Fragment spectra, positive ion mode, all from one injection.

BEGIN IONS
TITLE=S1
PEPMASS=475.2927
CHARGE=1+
154.0415 2
251.0443 8 C12H12O4P+
296.8404 1
307.1065 54 C16H20O4P+ loss of C12H24
363.1685 100 C20H28O4P+ loss of C8H16
419.2301 35 C24H36O4P+ loss of C4H8
424.7448 1
440.2894 2
444.0138 1
475.2931 3 C28H44O4P+ precursor
END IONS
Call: Likely formula C28H43O4P ([M+H]+, ion C28H44O4P+). Likely class: Organic phosphoric acids and derivatives. Estimated probability 0.99. Eluted at 2394 s.
Chance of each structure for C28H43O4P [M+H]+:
36% bis(2,4-ditert-butylphenyl) hydrogen phosphate, CC(C)(C)c1ccc(OP(=O)(O)Oc2ccc(C(C)(C)C)cc2C(C)(C)C)c(C(C)(C)C)c1
64% none of these

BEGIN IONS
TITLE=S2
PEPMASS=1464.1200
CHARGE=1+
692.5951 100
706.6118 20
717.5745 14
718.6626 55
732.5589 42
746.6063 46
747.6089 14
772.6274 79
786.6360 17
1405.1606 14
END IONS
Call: Unassigned. Eluted at 2466 s.

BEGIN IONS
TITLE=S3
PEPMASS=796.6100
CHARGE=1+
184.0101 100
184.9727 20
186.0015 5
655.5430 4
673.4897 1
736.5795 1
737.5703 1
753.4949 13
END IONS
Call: Unknown. Eluted at 2524 s.

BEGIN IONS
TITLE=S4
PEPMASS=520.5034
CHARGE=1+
95.0849 1
252.2668 14 C17H34N+
256.2617 2
264.2667 100 C18H34N+
282.2771 16 C18H36NO+
END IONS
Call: Lipid: Cer 18:1;O2/16:0 (C34H67NO3, [M+H-H2O]+). Double-bond positions are not determined. Eluted at 2639 s.

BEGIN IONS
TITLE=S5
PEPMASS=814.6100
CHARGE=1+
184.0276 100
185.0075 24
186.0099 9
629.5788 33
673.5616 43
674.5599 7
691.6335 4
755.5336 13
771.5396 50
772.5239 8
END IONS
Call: Unassigned. Eluted at 2694 s.

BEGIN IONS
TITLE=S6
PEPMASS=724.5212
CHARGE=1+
95.0849 16 C7H11+
105.0691 12 C8H9+
119.0846 24 C9H11+
121.1001 13 C9H13+
129.0537 18 C6H9O3+
133.1004 16 C10H13+
203.1778 23 C15H23+
266.2822 35 C18H36N+
361.2708 100 C23H37O3+
364.2580 70 C18H39NO4P+
END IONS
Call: The ion is C41H75NO7P+. Likely class: Glycerophospholipids. Estimated probability 1.00. Eluted at 2781 s.

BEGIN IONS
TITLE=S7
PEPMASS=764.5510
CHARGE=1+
93.0695 3
124.9983 3
140.1344 3
184.0718 100 C5H15NO4P+
185.0755 23
186.0762 27
187.0795 7
280.2970 6 C19H38N+
378.2727 10 C19H41NO4P+
387.2858 33 C25H39O3+
END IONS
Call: Level 3: PC O-36:6 | C44H78NO7P | [M+H]+. Sum composition; the individual chains are not resolved. Eluted at 2802 s.

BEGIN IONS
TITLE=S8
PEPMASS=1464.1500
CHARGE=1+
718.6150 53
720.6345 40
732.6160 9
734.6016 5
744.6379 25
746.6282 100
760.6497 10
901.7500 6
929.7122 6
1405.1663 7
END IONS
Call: No annotation. Eluted at 2859 s.

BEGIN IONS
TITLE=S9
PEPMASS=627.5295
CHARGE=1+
91.0536 29 C7H7+
93.0692 23 C7H9+
95.0849 53 C7H11+
97.1004 19 C7H13+
105.0690 26 C8H9+
109.1003 32 C8H13+
119.0846 30 C9H11+
133.0999 24 C10H13+
203.1776 20 C15H23+
341.3018 100 C21H41O3+
END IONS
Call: Likely formula C41H72O5 ([M+H-H2O]+, ion C41H71O4+). Likely class: Glycerolipids. Estimated probability 0.95. Eluted at 2880 s.

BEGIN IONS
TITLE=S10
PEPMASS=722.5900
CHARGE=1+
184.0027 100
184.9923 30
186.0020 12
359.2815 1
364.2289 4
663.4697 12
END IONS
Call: No confident match or formula. Eluted at 2901 s.

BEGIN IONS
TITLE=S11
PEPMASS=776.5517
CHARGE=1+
91.0535 32 C7H7+
93.0692 31 C7H9+
105.0690 27 C8H9+
119.0846 28 C9H11+
131.0844 26 C10H11+
184.0718 100 C5H15NO4P+
185.0753 23
294.3129 71 C20H40N+
385.2703 63 C25H37O3+
392.2892 33 C20H43NO4P+
END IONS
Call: The ion is C45H79NO7P+. Likely class: Glycerophospholipids. Estimated probability 1.00. Eluted at 2908 s.

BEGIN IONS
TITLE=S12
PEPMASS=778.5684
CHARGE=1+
91.0536 5 C7H7+
93.0692 6 C7H9+
95.0849 8 C7H11+
107.0848 5 C8H11+
119.0846 6 C9H11+
121.1002 5 C9H13+
133.1001 6 C10H13+
294.3133 13 C20H40N+
387.2860 100 C25H39O3+
392.2890 27 C20H43NO4P+
END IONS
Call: The ion is C45H81NO7P+. Likely class: Glycerophospholipids. Estimated probability 1.00. Eluted at 2965 s.

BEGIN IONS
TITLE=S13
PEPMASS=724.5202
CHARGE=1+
95.0848 16 C7H11+
119.0845 21 C9H11+
121.1003 13 C9H13+
129.0535 18 C6H9O3+
133.1001 13 C10H13+
184.0720 25 C5H15NO4P+
203.1775 28 C15H23+
266.2820 37 C18H36N+
361.2706 100 C23H37O3+
364.2576 68 C18H39NO4P+
END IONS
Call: The ion is C41H75NO7P+. Likely class: Glycerophospholipids. Estimated probability 1.00. Eluted at 3044 s.

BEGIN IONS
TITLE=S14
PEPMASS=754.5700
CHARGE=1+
93.0692 3
95.0849 8 C7H11+
107.0847 3
109.1004 5 C8H13+
121.1002 4
184.0720 3
294.3129 13 C20H40N+
363.2861 100 C23H39O3+
391.3171 10 C25H43O3+
392.2888 24 C20H43NO4P+
END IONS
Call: The ion is C43H81NO7P+. Likely class: Glycerophospholipids. Estimated probability 1.00. Eluted at 3054 s.

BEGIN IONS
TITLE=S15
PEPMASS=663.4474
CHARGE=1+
383.1380 1 C22H24O4P+
439.2000 16 C26H32O4P+
495.2615 100 C30H40O4P+ loss of C12H24
551.3242 60 C34H48O4P+ loss of C8H16
607.3862 21 C38H56O4P+ loss of C4H8
663.4481 4 C42H64O4P+ precursor
END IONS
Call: [M+H]+ of Tris(2,4-di-tert-butylphenyl)phosphate (C42H63O4P); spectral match. CC(C)(C)c1ccc(OP(=O)(Oc2ccc(C(C)(C)C)cc2C(C)(C)C)Oc2ccc(C(C)(C)C)cc2C(C)(C)C)c(C(C)(C)C)c1. Compound class: Organic acids and derivatives > Organic phosphoric acids and derivatives. Eluted at 3060 s.

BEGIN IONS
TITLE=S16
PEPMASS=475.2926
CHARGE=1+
120.0877 2
250.8927 2
251.0444 46 C12H12O4P+
262.0183 2
307.1064 100 C16H20O4P+ loss of C12H24
363.1685 82 C20H28O4P+ loss of C8H16
419.2308 30 C24H36O4P+ loss of C4H8
429.3040 2
458.9669 2
464.7834 2
END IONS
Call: Likely formula C28H43O4P ([M+H]+, ion C28H44O4P+). Likely class: Organic phosphoric acids and derivatives. Estimated probability 0.99. Eluted at 3066 s.
Chance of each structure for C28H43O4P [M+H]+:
36% bis(2,4-ditert-butylphenyl) hydrogen phosphate, CC(C)(C)c1ccc(OP(=O)(O)Oc2ccc(C(C)(C)C)cc2C(C)(C)C)c(C(C)(C)C)c1
64% none of these

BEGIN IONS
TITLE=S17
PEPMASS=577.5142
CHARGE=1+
93.0692 16 C7H9+
95.0849 100 C7H11+
97.1005 41 C7H13+
107.0846 13 C8H11+
109.1003 62 C8H13+
111.1159 15 C8H15+
121.1001 37 C9H13+
123.1159 25 C9H15+
135.1156 29 C10H15+
149.1312 14 C11H17+
END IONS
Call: The ion is C37H69O4+. Likely class: Glycerolipids. Estimated probability 1.00. Eluted at 3102 s.

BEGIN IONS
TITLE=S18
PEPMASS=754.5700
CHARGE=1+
93.0692 5 C7H9+
95.0848 10 C7H11+
109.1003 6 C8H13+
121.1001 8 C9H13+
184.0720 10 C5H15NO4P+
294.3128 16 C20H40N+
362.2743 5
363.2859 100 C23H39O3+
391.3167 12 C25H43O3+
392.2886 29 C20H43NO4P+
END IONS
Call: The ion is C43H81NO7P+. Likely class: Glycerophospholipids. Estimated probability 1.00. Eluted at 3119 s.

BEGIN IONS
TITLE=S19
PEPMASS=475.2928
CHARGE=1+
91.0566 2
251.0446 15 C12H12O4P+
290.0955 1
307.1067 65 C16H20O4P+ loss of C12H24
363.1685 100 C20H28O4P+ loss of C8H16
419.2305 36 C24H36O4P+ loss of C4H8
475.2938 2 C28H44O4P+ precursor
END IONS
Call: Likely formula C28H43O4P ([M+H]+, ion C28H44O4P+). Likely class: Organic phosphoric acids and derivatives. Estimated probability 0.99. Eluted at 3130 s.
Chance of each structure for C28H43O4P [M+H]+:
36% bis(2,4-ditert-butylphenyl) hydrogen phosphate, CC(C)(C)c1ccc(OP(=O)(O)Oc2ccc(C(C)(C)C)cc2C(C)(C)C)c(C(C)(C)C)c1
64% none of these

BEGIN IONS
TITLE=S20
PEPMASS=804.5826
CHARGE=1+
91.0536 6 C7H7+
93.0691 7 C7H9+
95.0848 5 C7H11+
119.0845 6 C9H11+
131.0844 6 C10H11+
184.0717 100 C5H15NO4P+
185.0753 17
322.3439 16 C22H44N+
385.2701 54
420.3197 20 C22H47NO4P+
END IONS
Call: The ion is C47H83NO7P+. Likely class: Glycerophospholipids. Estimated probability 1.00. Eluted at 3156 s.

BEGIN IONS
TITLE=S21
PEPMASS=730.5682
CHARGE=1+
95.0848 4 C7H11+
109.1002 3
184.0717 26 C5H15NO4P+
266.2817 10 C18H36N+
293.2815 4
313.2703 3
339.2863 29 C21H39O3+
364.2576 19 C18H39NO4P+
367.3171 100 C23H43O3+
392.2885 6 C20H43NO4P+
END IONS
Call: The ion is C41H81NO7P+. Likely class: Glycerophospholipids. Estimated probability 0.99. Eluted at 3159 s.

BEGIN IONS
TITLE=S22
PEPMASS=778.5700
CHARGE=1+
95.0845 9 C7H11+
107.0848 7 C8H11+
119.0845 7 C9H11+
121.0997 6 C9H13+
184.0718 40 C5H15NO4P+
185.0749 12
186.0751 12
294.3133 18 C20H40N+
387.2852 100 C25H39O3+
392.2899 25
END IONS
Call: The ion is C45H81NO7P+. Likely class: Glycerophospholipids. Estimated probability 1.00. Eluted at 3166 s.

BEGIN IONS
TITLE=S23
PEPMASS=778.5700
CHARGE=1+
184.0180 3
387.2811 42
390.2876 5
392.2792 100
393.2672 5
418.3057 6
420.3157 4
637.5615 14 C40H78O3P+ loss of C5H3NO4
735.5413 5
760.5967 17
END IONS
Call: The ion is C45H81NO7P+. Likely class: Glycerophospholipids. Estimated probability 0.99. Eluted at 3167 s.

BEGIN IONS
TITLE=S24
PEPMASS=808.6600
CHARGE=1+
95.0849 2
121.1003 2
184.0720 74
252.2667 18 C17H34N+
264.2667 100 C18H34N+
266.2823 3
282.2771 9 C18H36NO+
616.5986 2
628.5986 9 C42H78NO2+ loss of C6H12O6
630.6133 5 C42H80NO2+ loss of C6H10O6
END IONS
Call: HexCer 18:1;O2/24:2, C48H89NO8, [M+H]+; hexosylceramide by its class-specific fragments. Eluted at 3192 s.

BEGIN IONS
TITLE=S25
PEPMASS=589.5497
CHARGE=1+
93.0692 22 C7H9+
95.0849 47 C7H11+
97.0641 22 C6H9O+
97.1005 26 C7H13+
107.0846 21 C8H11+
109.1003 30 C8H13+
121.1002 40 C9H13+
123.1159 15 C9H15+
135.1156 30 C10H15+
307.2971 100 C21H39O+
END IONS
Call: The ion is C39H73O3+. Estimated probability 0.99. Eluted at 3193 s.

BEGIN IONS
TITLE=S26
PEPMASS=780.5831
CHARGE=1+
93.0691 15 C7H9+
95.0847 16 C7H11+
121.1001 16 C9H13+
184.0718 68 C5H15NO4P+
294.3130 22 C20H40N+
322.3438 18 C22H44N+
361.2704 26 C23H37O3+
389.3014 100 C25H41O3+
392.2888 30 C20H43NO4P+
420.3201 18 C22H47NO4P+
END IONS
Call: The ion is C45H83NO7P+. Likely class: Glycerophospholipids. Estimated probability 1.00. Eluted at 3199 s.

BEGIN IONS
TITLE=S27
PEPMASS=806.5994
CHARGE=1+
93.0692 8 C7H9+
95.0849 8 C7H11+
107.0846 6 C8H11+
119.0845 8 C9H11+
121.1001 6 C9H13+
133.1000 6 C10H13+
184.0718 67 C5H15NO4P+
322.3442 15 C22H44N+
387.2856 100 C25H39O3+
420.3199 28 C22H47NO4P+
END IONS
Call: The ion is C47H85NO7P+. Likely class: Glycerophospholipids. Estimated probability 0.99. Eluted at 3230 s.

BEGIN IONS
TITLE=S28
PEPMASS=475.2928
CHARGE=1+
120.0879 1
155.0120 1
251.0446 42 C12H12O4P+
289.3263 1
307.1068 100 C16H20O4P+ loss of C12H24
329.9843 1
363.1686 81 C20H28O4P+ loss of C8H16
419.2308 31 C24H36O4P+ loss of C4H8
427.9510 1
458.7991 1
END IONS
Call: Likely formula C28H43O4P ([M+H]+, ion C28H44O4P+). Likely class: Organic phosphoric acids and derivatives. Estimated probability 0.99. Eluted at 3232 s.
Chance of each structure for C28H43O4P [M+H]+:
36% bis(2,4-ditert-butylphenyl) hydrogen phosphate, CC(C)(C)c1ccc(OP(=O)(O)Oc2ccc(C(C)(C)C)cc2C(C)(C)C)c(C(C)(C)C)c1
64% none of these

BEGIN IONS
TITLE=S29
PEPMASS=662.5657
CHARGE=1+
95.0849 8 C7H11+
109.1003 6 C8H13+
133.1003 8 C10H13+
203.1779 18 C15H23+
269.2238 12 C20H29+
287.2340 12 C20H31O+
341.3022 100 C21H41O3+
361.2710 9 C23H37O3+
551.3248 8
607.3891 6
END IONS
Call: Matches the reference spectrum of DG 18:0_20:4: C41H72O5, ion [M+NH4]+. Belongs to diacylglycerol. Eluted at 3238 s.

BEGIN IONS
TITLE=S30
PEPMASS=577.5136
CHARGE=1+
95.0849 100 C7H11+
97.1005 46 C7H13+
109.1003 68 C8H13+
111.1159 16 C8H15+
121.1002 38 C9H13+
123.1159 35 C9H15+
135.1156 36 C10H15+
149.1311 17 C11H17+
265.2505 20 C18H33O+
577.5143 76 C37H69O4+ precursor
END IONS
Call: The ion is C37H69O4+. Likely class: Glycerolipids. Estimated probability 1.00. Eluted at 3239 s.

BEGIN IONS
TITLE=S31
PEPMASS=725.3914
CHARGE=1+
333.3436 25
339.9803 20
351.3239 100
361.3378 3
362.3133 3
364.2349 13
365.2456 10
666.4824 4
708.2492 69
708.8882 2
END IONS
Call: Unassigned. Eluted at 3251 s.

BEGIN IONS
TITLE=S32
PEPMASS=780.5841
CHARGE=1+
95.0849 18 C7H11+
119.0846 23 C9H11+
133.1001 20 C10H13+
184.0719 100 C5H15NO4P+
203.1778 22 C15H23+
322.3441 37 C22H44N+
361.2706 94 C23H37O3+
389.3016 80 C25H41O3+
392.2890 21 C20H43NO4P+
420.3201 62 C22H47NO4P+
END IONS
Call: The ion is C45H83NO7P+. Likely class: Glycerophospholipids. Estimated probability 1.00. Eluted at 3259 s.

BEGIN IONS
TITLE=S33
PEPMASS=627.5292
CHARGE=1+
91.0536 36 C7H7+
95.0848 64 C7H11+
97.1006 20 C7H13+
105.0690 27 C8H9+
109.1002 29 C8H13+
119.0845 38 C9H11+
121.0999 20 C9H13+
133.0998 28 C10H13+
203.1772 21 C15H23+
341.3018 100 C21H41O3+
END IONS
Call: Likely formula C41H72O5 ([M+H-H2O]+, ion C41H71O4+). Likely class: Glycerolipids. Estimated probability 0.95. Eluted at 3268 s.

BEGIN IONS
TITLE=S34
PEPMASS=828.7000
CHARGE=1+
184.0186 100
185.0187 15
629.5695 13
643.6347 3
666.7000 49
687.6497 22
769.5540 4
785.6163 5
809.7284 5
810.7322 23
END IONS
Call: Unknown. Eluted at 3326 s.

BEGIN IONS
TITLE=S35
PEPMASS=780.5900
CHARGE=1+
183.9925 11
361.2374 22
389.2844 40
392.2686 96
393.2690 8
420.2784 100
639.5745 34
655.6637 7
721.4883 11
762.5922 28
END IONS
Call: Not annotated. Eluted at 3328 s.

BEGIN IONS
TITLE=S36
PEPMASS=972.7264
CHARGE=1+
135.1153 2
252.2664 20 C17H34N+
264.2664 100 C18H34N+
282.2767 8 C18H36NO+
366.3687 2
384.3806 3
618.6106 3
630.6129 14 C42H80NO2+
632.6273 6 C42H82NO2+
648.6227 4
END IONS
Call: Likely formula C54H101NO13 ([M+H]+, ion C54H102NO13+). Likely class: Sphingolipids. Estimated probability 0.99. Eluted at 3338 s.

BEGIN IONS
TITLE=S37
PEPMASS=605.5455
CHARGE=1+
95.0849 100 C7H11+
97.1005 56 C7H13+
109.1004 69 C8H13+
111.1161 26 C8H15+
121.1002 41 C9H13+
123.1160 33 C9H15+
135.1158 38 C10H15+
149.1313 17 C11H17+
265.2508 27 C18H33O+
605.5439 67 C39H73O4+ precursor
END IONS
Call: Likely formula C39H74O5 ([M+H-H2O]+, ion C39H73O4+). Likely class: Glycerolipids. Estimated probability 0.94. Eluted at 3340 s.

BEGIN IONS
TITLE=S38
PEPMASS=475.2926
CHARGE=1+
91.0567 4
95.0849 2
155.0097 2
251.0438 6 C12H12O4P+
307.1063 40 C16H20O4P+ loss of C12H24
363.1684 75 C20H28O4P+ loss of C8H16
376.3905 77
377.3936 52
419.2304 100 C24H36O4P+ loss of C4H8
475.2899 7 C28H44O4P+ precursor
END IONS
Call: Likely formula C28H43O4P ([M+H]+, ion C28H44O4P+). Estimated probability 0.96. Eluted at 3358 s.
Chance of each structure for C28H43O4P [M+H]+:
31% bis(2,4-ditert-butylphenyl) hydrogen phosphate, CC(C)(C)c1ccc(OP(=O)(O)Oc2ccc(C(C)(C)C)cc2C(C)(C)C)c(C(C)(C)C)c1
5% bis(2,6-ditert-butylphenyl) hydrogen phosphate, CC(C)(C)c1cccc(C(C)(C)C)c1OP(=O)(O)Oc1c(C(C)(C)C)cccc1C(C)(C)C
5% bis(3,5-ditert-butylphenyl) hydrogen phosphate, CC(C)(C)c1cc(OP(=O)(O)Oc2cc(C(C)(C)C)cc(C(C)(C)C)c2)cc(C(C)(C)C)c1
3% bis(3,5-ditert-butyl-4-hydroxyphenyl)phosphinic acid, CC(C)(C)c1cc(P(=O)(O)c2cc(C(C)(C)C)c(O)c(C(C)(C)C)c2)cc(C(C)(C)C)c1O
56% none of these

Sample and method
Sample origin: Homo sapiens
MS platform: LTQ Orbitrap Velos
Preparation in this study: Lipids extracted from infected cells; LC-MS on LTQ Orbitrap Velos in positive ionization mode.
Sample metadata: dose: MOI 5; material: cells; treatment: icSARS-CoV delta ORF6 mutant infection; time: 48 h post-infection; method: lipidomics, positive ionization, LTQ Orbitrap Velos; strain: 2B4
Data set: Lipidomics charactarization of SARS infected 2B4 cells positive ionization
